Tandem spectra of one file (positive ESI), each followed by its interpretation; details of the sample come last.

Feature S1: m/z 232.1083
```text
"83.061","63" = C4H7N2+
"85.076","7" = C4H9N2+
"94.065","9" = C6H8N+
"95.049","4"
"104.050","50" = C7H6N+
"111.055","4" = C5H7N2O+
"146.060","4" = C9H8NO+ (C3H6N2O lost)
"159.092","17" = C10H11N2+ (C2H3NO2 lost)
"173.071","6" = C10H9N2O+ (C2H5NO lost)
"187.087","16" = C11H11N2O+ (CH3NO lost)
"189.090","3"
"204.113","60" = C11H14N3O+ (CO lost)
"214.098","100" = C12H12N3O+ (H2O lost)
"232.109","95" = precursor
```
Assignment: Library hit: 4-Formylaminoantipyrine; C12H13N3O2; [M+H]+; Cc1c(NC=O)c(=O)n(-c2ccccc2)n1C. Elutes at 3.3 min.

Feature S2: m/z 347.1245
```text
"138.055","13" = C7H8NO2+
"164.071","9" = C9H10NO2+
"166.050","13" = C8H8NO3+
"182.082","14" = C9H12NO3+
"226.087","19" = C14H12NO2+
"241.098","25" = C14H13N2O2+
"268.098","13" = C16H14NO3+ (CH5NO3 lost)
"269.093","14" = C15H13N2O3+ (C2H6O3 lost)
"286.108","8" = C16H16NO4+ (CH3NO2 lost)
"287.103","29" = C15H15N2O4+ (C2H4O2 lost)
"301.119","28" = C16H17N2O4+ (CH2O2 lost)
"311.103","10" = C17H15N2O4+ (2 H2O lost)
"319.129","9" = C16H19N2O5+ (CO lost)
"347.124","100" = precursor
```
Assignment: C17H19N2O6+; most likely C17H18N2O6 as [M+H]+. No structure assigned. Elutes at 4.1 min.

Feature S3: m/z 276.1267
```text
"91.054","11" = C7H7+
"93.070","29" = C7H9+
"98.097","13"
"107.049","10" = C7H7O+
"107.086","10" = C8H11+
"117.070","17" = C9H9+
"121.065","27" = C8H9O+
"135.081","83" = C9H11O+
"153.091","23" = C9H13O2+
"163.076","100" = C10H11O2+
"181.086","90" = C10H13O3+ (C2H9NOS lost)
"199.097","54" = C10H15O4+ (C2H7NS lost)
"259.100","67" = C12H19O4S+ (NH3 lost)
"276.127","22" = precursor
```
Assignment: C12H22NO4S+; most likely C12H18O4S as [M+NH4]+. No structure assigned. Elutes at 4.0 min.

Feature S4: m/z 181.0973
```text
"93.070","2" = C7H9+ (C2H4N2O2 lost)
"107.086","2" = C8H11+ (CH2N2O2 lost)
"109.076","1"
"121.065","1"
"121.101","2"
"122.084","2"
"124.051","1"
"135.092","35" = C8H11N2+ (CH2O2 lost)
"136.100","4" = C8H12N2+•
"137.107","2" = C8H13N2+ (CO2 lost)
"139.087","2" = C7H11N2O+ (C2H2O lost)
"163.087","21" = C9H11N2O+ (H2O lost)
"163.124","1"
"181.097","100" = precursor
```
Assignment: Ion formula C9H13N2O2+; adduct and structure open. Elutes at 3.5 min.

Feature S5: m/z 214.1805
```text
"81.070","12" = C6H9+
"95.086","15" = C7H11+
"97.065","12" = C6H9O+
"107.086","10" = C8H11+
"115.076","21" = C6H11O2+ (C6H13N lost)
"119.086","22" = C9H11+ (C3H13NO2 lost)
"121.101","20" = C9H13+ (C3H11NO2 lost)
"123.081","15"
"135.117","22" = C10H15+ (C2H9NO2 lost)
"137.133","49" = C10H17+ (C2H7NO2 lost)
"141.091","14" = C8H13O2+ (C4H11N lost)
"161.133","97" = C12H17+ (2 H2O + NH3 lost)
"179.143","100" = C12H19O+ (H2O + NH3 lost)
"214.180","97" = precursor
```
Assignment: Ion formula C12H24NO2+; adduct and structure open. Elutes at 4.1 min.

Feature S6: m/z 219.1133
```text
"145.101","1"
"159.092","19" = C10H11N2+ (C2H4O2 lost)
"159.117","2"
"160.076","2"
"173.108","2"
"201.103","74" = C12H13N2O+ (H2O lost)
"202.086","2"
"219.114","100" = precursor
```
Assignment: C12H15N2O2+; most likely C12H14N2O2 as [M+H]+. No structure assigned. Elutes at 4.1 min.

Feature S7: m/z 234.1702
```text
"85.065","2"
"86.060","10" = C4H8NO+
"87.081","2"
"102.055","5" = C4H8NO2+
"103.076","2"
"104.107","38" = C5H14NO+
"124.076","3"
"170.118","5" = C9H16NO2+ (C2H8O2 lost)
"188.128","100" = C9H18NO3+ (C2H6O lost)
"216.160","7" = C11H22NO3+ (H2O lost)
"234.171","16" = precursor
```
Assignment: Ion formula C11H24NO4+; adduct and structure open. Elutes at 4.1 min.

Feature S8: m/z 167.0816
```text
"84.960","8"
"93.070","3" = C7H9+ (CH2N2O2 lost)
"102.970","2"
"107.086","5"
"108.053","2"
"109.065","2" = C7H9O+ (CH2N2O lost)
"121.076","35" = C7H9N2+ (CH2O2 lost)
"121.101","4"
"122.084","8" = C7H10N2+•
"123.092","3" = C7H11N2+ (CO2 lost)
"139.087","3" = C7H11N2O+ (CO lost)
"149.071","28" = C8H9N2O+ (H2O lost)
"149.096","3"
"167.082","100" = precursor
```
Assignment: C8H11N2O2+; most likely C8H10N2O2 as [M+H]+. No structure assigned. Elutes at 3.0 min.

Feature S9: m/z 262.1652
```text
"83.086","9" = C6H11+
"88.076","68" = C4H10NO+
"106.086","100" = C4H12NO2+
"111.081","4" = C7H11O+
"175.097","3"
"201.112","38" = C10H17O4+ (C2H7NO lost)
"226.144","22" = C12H20NO3+ (2 H2O lost)
"244.155","41" = C12H22NO4+ (H2O lost)
"262.166","24" = precursor
```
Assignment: C12H24NO5+; most likely C12H23NO5 as [M+H]+. No structure assigned. Class: Fatty Acyls. Elutes at 3.4 min.
Candidates for C12H23NO5 [M+H]+, with the chance of each: O=C(O)CCCCCCC(=O)OCCNCCO (in silico), p=0.13 | O=C(O)CCCCCCC(=O)N(CCO)CCO (in silico), p=0.06 | not listed, p=0.81

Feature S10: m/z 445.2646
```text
"87.044","10" = C4H7O2+
"89.060","100" = C4H9O2+
"99.044","3"
"101.060","18" = C5H9O2+
"107.070","3"
"133.086","82" = C6H13O3+
"145.086","17" = C7H13O3+
"151.097","2"
"177.112","11" = C8H17O4+
"189.112","5" = C9H17O4+
"195.123","4" = C8H19O5+
"239.150","2"
"251.149","2"
```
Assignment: C19H41O11+; most likely C19H40O11 as [M+H]+. No structure assigned. Class: Glycerolipids. Elutes at 3.6 min.

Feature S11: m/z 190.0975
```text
"120.081","100" = C8H10N+ (C2H2N2O lost)
"149.024","2"
"162.055","3"
"162.103","10" = C9H12N3+ (CO lost)
"190.098","44" = precursor
```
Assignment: Ion formula C10H12N3O+; adduct and structure open. Elutes at 3.2 min.

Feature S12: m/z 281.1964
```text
"87.044","7" = C4H7O2+
"89.060","100" = C4H9O2+
"101.060","4" = C5H9O2+
"103.076","37" = C5H11O2+
"107.071","5" = C4H11O3+
"117.091","6" = C6H13O2+
"147.102","18" = C7H15O3+
"161.118","4" = C8H17O3+
"165.113","4" = C7H17O4+
"175.112","3"
"203.107","3"
"217.122","4"
"263.131","3"
"281.193","10" = precursor
```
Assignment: C13H29O6+; most likely C13H28O6 as [M+H]+. No structure assigned. Class: Organooxygen compounds. Elutes at 4.2 min.

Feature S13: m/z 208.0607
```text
"84.960","2"
"115.075","6"
"162.055","100" = C9H8NO2+ (CH2O2 lost)
"208.061","18" = precursor
```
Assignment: C10H10NO4+; most likely C10H9NO4 as [M+H]+. No structure assigned. Elutes at 3.2 min.
Candidates for C10H9NO4 [M+H]+, with the chance of each: 2-(6-hydroxy-2-oxo-1,3-dihydroindol-3-yl)acetic acid, O=C(O)CC1C(=O)Nc2cc(O)ccc21, p=0.08 | 2-(7-hydroxy-2-oxo-1,3-dihydroindol-3-yl)acetic acid, O=C(O)CC1C(=O)Nc2c(O)cccc21, p=0.07 | 2-(5-hydroxy-2-oxo-1,3-dihydroindol-3-yl)acetic acid, O=C(O)CC1C(=O)Nc2ccc(O)cc21 (in silico), p=0.05 | not listed, p=0.80

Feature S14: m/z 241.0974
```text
"94.065","10" = C6H8N+
"95.049","2" = C6H7O+
"134.097","1"
"135.081","1"
"148.039","5" = C8H6NO2+ (C6H7N lost)
"149.097","1"
"177.091","1"
"181.085","1"
"195.100","1"
"205.085","1"
"224.071","26" = C14H10NO2+ (NH3 lost)
"241.097","100" = precursor
```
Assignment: C14H13N2O2+; most likely C14H12N2O2 as [M+H]+. No structure assigned. Elutes at 3.2 min.

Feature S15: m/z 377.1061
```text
"84.081","1"
"130.050","1"
"130.086","1"
"231.078","1"
"261.093","1"
"319.100","17" = C11H20NaO9+ (C2H2O2 lost)
"359.125","1"
"377.106","100" = precursor
```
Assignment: C13H22NaO11+; most likely C13H22O11 as [M+Na]+. No structure assigned. Another ion of the same compound would help confirm this. Elutes at 2.8 min.

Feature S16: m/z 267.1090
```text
"75.044","2"
"89.060","7"
"110.071","3" = C5H8N3+
"133.086","6"
"138.066","27" = C6H8N3O+
"181.072","59" = C7H9N4O2+ (*n1c(=O)c2c(ncn2C)n(C)c1=O)
"193.072","18" = C8H9N4O2+ (*Cn1c(=O)c2c(ncn2C)n(C)c1=O)
"205.109","3" = C10H13N4O+ (CH2O3 lost)
"211.083","10" = C8H11N4O3+ (C3H4O lost)
"221.104","74" = C10H13N4O2+ (CH2O2 lost)
"249.098","32" = C11H13N4O3+ (H2O lost)
"267.109","100" = precursor
```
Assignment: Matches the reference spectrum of 1-(3-carboxypropyl)-3,7-dimethylxanthine. Formula C11H14N4O4, ion [M+H]+, structure Cn1cnc2c1c(=O)n(CCCC(=O)O)c(=O)n2C. (Imidazopyrimidines). Elutes at 3.7 min.

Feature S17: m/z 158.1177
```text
"83.049","1"
"84.081","1"
"95.086","2" = C7H11+ (CH5NO2 lost)
"97.065","40" = C6H9O+ (C2H7NO lost)
"97.101","10" = C7H13+ (CH3NO2 lost)
"112.112","2" = C7H14N+ (CH2O2 lost)
"140.107","4" = C8H14NO+ (H2O lost)
"158.117","100" = precursor
```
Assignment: Ion formula C8H16NO2+; adduct and structure open. Elutes at 3.4 min.

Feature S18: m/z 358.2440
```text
"87.044","8" = C4H7O2+
"89.060","100" = C4H9O2+
"103.075","4" = C5H11O2+
"107.070","2"
"131.070","2"
"133.086","60" = C6H13O3+
"147.102","6" = C7H15O3+
"177.112","18" = C8H17O4+
"191.128","3"
"195.123","3"
"239.149","6" = C10H23O6+
"283.175","5" = C12H27O7+ (C3H9NO lost)
"341.217","17" = C15H33O8+ (NH3 lost)
```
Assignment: C15H36NO8+; most likely C15H32O8 as [M+NH4]+. No structure assigned. Elutes at 3.7 min.
Candidates for C15H32O8 [M+NH4]+, with the chance of each: COCCOCCOCCOCCOCCOCCOCCO, p=0.30 | OCCCOCCOCCOCCOCCOCCOCCO, p=0.19 | CC(O)COCCOCCOCCOCCOCCOCCO, p=0.17 | CC(CO)OCCOCCOCCOCCOCCOCCO (in silico), p=0.03 | not listed, p=0.31

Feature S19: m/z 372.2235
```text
"87.044","8" = C4H7O2+
"89.060","100" = C4H9O2+
"107.070","2"
"117.055","2"
"133.086","75" = C6H13O3+
"175.097","2"
"177.112","21" = C8H17O4+
"205.107","5"
"221.139","3"
"239.149","4" = C10H23O6+
"283.176","5" = C12H27O7+ (C3H7NO2 lost)
"309.146","4"
"327.202","36" = C14H31O8+ (CH3NO lost)
"355.197","9" = C15H31O9+ (NH3 lost)
```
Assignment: C15H34NO9+; most likely C15H30O9 as [M+NH4]+. No structure assigned. Class: Carboxylic acids and derivatives. Elutes at 4.0 min.
Candidates for C15H30O9 [M+NH4]+, with the chance of each: O=C(O)CCOCCOCCOCCOCCOCCOCCO, p=0.43 | COC(=O)COCCOCCOCCOCCOCCOCCO, p=0.09 | not listed, p=0.48

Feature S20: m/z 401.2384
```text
"87.044","13" = C4H7O2+
"89.060","100" = C4H9O2+
"99.044","3"
"101.060","18" = C5H9O2+
"103.039","3"
"107.070","3"
"133.086","63" = C6H13O3+
"145.086","17" = C7H13O3+
"151.097","3"
"177.113","15" = C8H17O4+
"189.113","2"
"195.123","6" = C8H19O5+
"210.088","4"
"401.236","4" = precursor
```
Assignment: Ion formula C17H37O10+; adduct and structure open. Elutes at 3.4 min.

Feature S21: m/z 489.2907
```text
"87.044","12" = C4H7O2+
"89.060","100" = C4H9O2+
"99.044","2"
"101.060","16" = C5H9O2+
"107.071","2"
"131.070","2"
"133.086","85" = C6H13O3+
"145.086","15" = C7H13O3+
"177.112","15" = C8H17O4+
"189.112","3"
"195.123","3"
"239.149","2"
"265.086","2"
```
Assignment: Ion formula C21H45O12+; adduct and structure open. Elutes at 3.8 min.

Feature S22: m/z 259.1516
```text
"151.073","21"
"165.088","100" = C6H9N6+ (C3H10O3 lost)
"195.099","50" = C7H11N6O+ (C2H8O2 lost)
"227.125","13" = C8H15N6O2+ (CH4O lost)
```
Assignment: C9H19N6O3+; most likely C9H18N6O3 as [M+H]+. No structure assigned. Class: Triazines. Elutes at 3.0 min.
Candidates for C9H18N6O3 [M+H]+, with the chance of each: COCNc1nc(NCOC)nc(NCOC)n1, p=0.45 | COCNc1nc(N)nc(N(COC)COC)n1, p=0.24 | not listed, p=0.31

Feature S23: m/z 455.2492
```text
"83.049","22" = C5H7O+
"87.044","63" = C4H7O2+
"89.060","100" = C4H9O2+
"95.050","13" = C6H7O+
"99.044","53" = C5H7O2+
"111.044","51" = C6H7O2+
"117.055","44" = C5H9O3+
"125.060","16" = C7H9O2+
"129.055","9" = C6H9O3+
"133.086","57" = C6H13O3+
"137.060","12" = C8H9O2+
"151.097","11" = C6H15O4+
"155.070","28" = C8H11O3+
"455.250","16" = precursor
```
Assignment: Ion formula C20H39O11+; adduct and structure open. Elutes at 3.8 min.

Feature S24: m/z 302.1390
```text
"85.029","3"
"86.097","3"
"142.066","3"
"168.048","3"
"168.081","2"
"186.055","14" = C11H8NO2+
"221.081","2"
"221.118","2"
"238.125","3"
"256.134","17" = C16H18NO2+ (CH2O2 lost)
"267.086","4"
"284.129","89" = C17H18NO3+ (H2O lost)
"285.096","3"
"302.140","100" = precursor
```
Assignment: C17H20NO4+; most likely C17H19NO4 as [M+H]+. No structure assigned. Elutes at 3.2 min.

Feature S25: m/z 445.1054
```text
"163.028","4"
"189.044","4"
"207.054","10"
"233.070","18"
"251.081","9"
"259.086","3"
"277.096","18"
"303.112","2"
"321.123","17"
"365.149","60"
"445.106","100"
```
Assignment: No confident match or formula. Elutes at 2.8 min.

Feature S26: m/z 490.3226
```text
"87.044","26" = C4H7O2+
"89.060","100" = C4H9O2+
"101.060","20" = C5H9O2+
"103.039","5" = C4H7O3+
"131.071","4" = C6H11O3+
"133.086","98" = C6H13O3+
"135.117","6" = C10H15+
"145.086","20" = C7H13O3+
"152.144","14" = C10H18N+
"177.112","23" = C8H17O4+
"189.113","8" = C9H17O4+
"195.123","8" = C8H19O5+
"239.150","8" = C10H23O6+
"445.265","39" = C19H41O11+ (C2H7N lost)
```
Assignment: Ion formula C21H48NO11+; adduct and structure open. Elutes at 3.6 min.

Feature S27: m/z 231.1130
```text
"102.055","2" = C4H8NO2+
"130.065","15" = C9H8N+ indolylmethyl (quinolinium)
"143.073","4"
"144.081","7" = C10H10N+ (C3H5NO2 lost)
"146.060","12" = C9H8NO+ (C4H7NO lost)
"154.065","7" = C11H8N+ (C2H7NO2 lost)
"157.089","3"
"158.097","100" = C11H12N+ (C2H3NO2 lost)
"168.081","20" = C12H10N+ (CH5NO2 lost)
"170.097","2" = C12H12N+ (CH3NO2 lost)
"188.071","31" = C11H10NO2+ (C2H5N lost)
"214.086","31" = C13H12NO2+ (NH3 lost)
"231.113","22" = precursor
```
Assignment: Tetrahydroharman-3-carboxylic acid, C13H14N2O2, [M+H]+, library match (level 2). SMILES [nH]1c2c(c3ccccc13)CC(C(=O)O)NC2C. Elutes at 3.6 min.

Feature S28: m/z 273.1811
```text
"81.070","2" = C6H9+
"126.091","2" = C7H12NO+
"137.133","3" = C10H17+
"182.154","3" = C11H20NO+ (C2H5NO3 lost)
"184.134","2" = C10H18NO2+ (C3H7NO2 lost)
"192.138","2" = C12H18NO+ (CH7NO3 lost)
"193.121","3"
"210.149","5" = C12H20NO2+ (CH5NO2 lost)
"211.130","4"
"219.150","8" = C13H19N2O+ (3 H2O lost)
"237.161","5" = C13H21N2O2+ (2 H2O lost)
"255.114","2"
"255.171","15" = C13H23N2O3+ (H2O lost)
"273.181","100" = precursor
```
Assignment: C13H25N2O4+; most likely C13H24N2O4 as [M+H]+. No structure assigned. Elutes at 3.8 min.

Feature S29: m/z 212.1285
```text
"87.044","2"
"96.081","4"
"124.076","100" = C7H10NO+ (C4H8O2 lost)
"126.091","6" = C7H12NO+ (C4H6O2 lost)
"138.092","24" = C8H12NO+ (C3H6O2 lost)
"166.123","8" = C10H16NO+ (CH2O2 lost)
"176.107","5" = C11H14NO+ (2 H2O lost)
"194.117","10" = C11H16NO2+ (H2O lost)
"212.128","20" = precursor
```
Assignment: Ion formula C11H18NO3+; adduct and structure open. Elutes at 4.1 min.

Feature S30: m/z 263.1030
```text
"116.071","4"
"120.081","4"
"130.065","14" = C9H8N+
"132.044","3"
"157.076","100" = C10H9N2+
"158.060","17" = C10H8NO+
"175.087","58" = C10H11N2O+ (C3H4O3 lost)
"199.087","3"
"203.082","24" = C11H11N2O2+ (C2H4O2 lost)
"217.099","7"
"221.092","26" = C11H13N2O3+ (C2H2O lost)
"235.128","2"
"245.093","9" = C13H13N2O3+ (H2O lost)
"263.104","7" = precursor
```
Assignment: C13H15N2O4+; most likely C13H14N2O4 as [M+H]+. No structure assigned. Class: Indoles and derivatives. Elutes at 3.6 min.
Candidates for C13H14N2O4 [M+H]+, with the chance of each: CC(=O)N1C(C(=O)O)CC2(O)c3ccccc3NC12, p=0.40 | 2-acetamido-3-(2-oxo-1,3-dihydroindol-3-yl)propanoic acid, CC(=O)NC(CC1C(=O)Nc2ccccc21)C(=O)O, p=0.16 | not listed, p=0.44

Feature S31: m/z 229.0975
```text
"105.070","2"
"109.065","2"
"119.086","2"
"123.081","3"
"146.060","2"
"151.076","3"
"165.091","5"
"169.087","2"
"182.084","6"
"183.092","68" = C12H11N2+ (CH2O2 lost)
"188.071","3" = C11H10NO2+ (C2H3N lost)
"193.086","3"
"211.086","17" = C13H11N2O+ (H2O lost)
"229.098","100" = precursor
```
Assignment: C13H13N2O2+; most likely C13H12N2O2 as [M+H]+. No structure assigned. Elutes at 3.7 min.

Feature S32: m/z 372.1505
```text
"87.044","11" = C4H7O2+
"89.060","30" = C4H9O2+
"99.044","5" = C5H7O2+
"103.039","100" = C4H7O3+
"115.039","5" = C5H7O3+
"121.050","6" = C4H9O4+
"131.070","8" = C6H11O3+
"133.086","25" = C6H13O3+
"159.065","5" = C7H11O4+
"177.112","7" = C8H17O4+
"189.076","7" = C8H13O5+
"235.081","6" = C9H15O7+
"309.119","6" = C12H21O9+ (CH5NO2 lost)
"327.202","19"
```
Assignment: C13H26NO11+; most likely C13H22O11 as [M+NH4]+. No structure assigned. Class: Carboxylic acids and derivatives. Elutes at 2.8 min.

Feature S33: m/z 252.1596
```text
"98.097","5" = C6H12N+
"116.107","9" = C6H14NO+
"133.065","7" = C9H9O+
"137.060","10" = C8H9O2+
"149.060","2" = C9H9O2+
"163.076","9" = C10H11O2+ (C4H11NO lost)
"175.076","11" = C11H11O2+ (C3H11NO lost)
"177.055","4"
"192.101","2" = C11H14NO2+ (C3H8O lost)
"206.117","3"
"210.113","10" = C11H16NO3+ (C3H6 lost)
"234.112","3"
"234.148","4"
"252.160","100" = precursor
```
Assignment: C14H22NO3+; most likely C14H21NO3 as [M+H]+. No structure assigned. Class: Organooxygen compounds. Elutes at 3.6 min.
Candidates for C14H21NO3 [M+H]+, with the chance of each: 1-[4-[2-hydroxy-3-(propan-2-ylamino)propoxy]phenyl]ethanone, CC(=O)c1ccc(OCC(O)CNC(C)C)cc1, p=0.50 | 1-[3-[2-hydroxy-3-(propan-2-ylamino)propoxy]phenyl]ethanone, CC(=O)c1cccc(OCC(O)CNC(C)C)c1, p=0.05 | not listed, p=0.45

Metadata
Source given for the study: environmental samples
Instrument: Q Exactive
Material: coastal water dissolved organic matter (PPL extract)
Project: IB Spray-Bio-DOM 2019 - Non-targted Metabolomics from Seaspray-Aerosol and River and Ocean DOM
